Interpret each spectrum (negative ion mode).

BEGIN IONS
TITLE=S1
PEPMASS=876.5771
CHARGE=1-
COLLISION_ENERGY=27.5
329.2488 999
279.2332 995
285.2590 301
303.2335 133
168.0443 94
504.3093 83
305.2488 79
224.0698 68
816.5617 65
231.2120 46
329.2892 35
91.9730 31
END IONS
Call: Head-group and chain ions give phosphatidylcholine: PC 18:2_22:5, C48H82NO8P, [M+HCOO]-. Retention time: 501 s.
Annotated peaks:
168.0443 C4H11NO4P-
224.0698 C7H15NO5P-
231.2120 C17H27-
279.2332 C18H31O2-
285.2590 C21H33-
303.2335 C20H31O2-
305.2488 C20H33O2-
329.2488 C22H33O2-
504.3093 C25H47NO7P-
816.5617 C47H79NO8P- (loss of C2H4O2)

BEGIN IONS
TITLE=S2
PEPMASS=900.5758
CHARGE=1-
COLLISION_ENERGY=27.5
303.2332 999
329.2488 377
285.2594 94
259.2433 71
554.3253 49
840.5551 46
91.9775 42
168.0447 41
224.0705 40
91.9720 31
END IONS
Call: Lipid: PC 20:4_22:5 (C50H82NO8P, [M+HCOO]-). Retention time: 482 s.
Annotated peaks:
224.0705 C7H15NO5P-
259.2433 C19H31-
285.2594 C21H33-
303.2332 C20H31O2-
329.2488 C22H33O2-
554.3253 C29H49NO7P-
840.5551 C49H79NO8P- (loss of C2H4O2)

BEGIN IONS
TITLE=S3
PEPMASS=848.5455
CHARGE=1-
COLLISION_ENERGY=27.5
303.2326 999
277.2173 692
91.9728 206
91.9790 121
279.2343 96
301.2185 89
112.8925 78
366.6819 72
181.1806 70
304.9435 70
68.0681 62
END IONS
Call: Ion C47H79NO10P-, likely [M+HCOO]- of C46H78NO8P; structure open. Class: Glycerophospholipids. Retention time: 416 s.
Annotated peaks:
277.2173 C18H29O2-
279.2343 C18H31O2-
301.2185 C20H29O2-
303.2326 C20H31O2-

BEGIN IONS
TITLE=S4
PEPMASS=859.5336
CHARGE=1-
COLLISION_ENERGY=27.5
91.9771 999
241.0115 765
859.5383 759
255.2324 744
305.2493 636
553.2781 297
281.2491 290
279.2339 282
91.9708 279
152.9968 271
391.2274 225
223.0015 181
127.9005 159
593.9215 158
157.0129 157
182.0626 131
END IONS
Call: Lipid: PI 36:3 (C45H81O13P, [M-H]-). Retention time: 511 s.
Annotated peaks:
152.9968 C3H6O5P-
223.0015 C6H8O7P-
241.0115 C6H10O8P-
255.2324 C16H31O2-
279.2339 C18H31O2-
281.2491 C18H33O2-
305.2493 C20H33O2-
553.2781 C25H46O11P-
859.5383 C45H80O13P- (precursor)

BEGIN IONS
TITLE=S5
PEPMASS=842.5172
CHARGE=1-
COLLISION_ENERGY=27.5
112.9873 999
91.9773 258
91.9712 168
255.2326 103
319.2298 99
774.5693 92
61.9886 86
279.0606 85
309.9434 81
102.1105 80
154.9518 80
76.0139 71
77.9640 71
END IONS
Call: Ion formula C42H78NNaO12P-; adduct and structure open. Another ion of the same compound would help confirm this. Retention time: 449 s.
Annotated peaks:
154.9518 C3HNaO4P-
255.2326 C16H31O2-
319.2298 C20H31O3-

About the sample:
Organism or sample type: Mus musculus
Mass spectrometer: Thermo Q Exactive Orbitrap
Material: blood plasma
Medium: high-fat diet
Treatment: vehicle
Sample: sample source: Plasma; chromatography: Reversed phase; Thermo Acclaim C30 (150 x 2.1mm,3um); diet: HFD
Study: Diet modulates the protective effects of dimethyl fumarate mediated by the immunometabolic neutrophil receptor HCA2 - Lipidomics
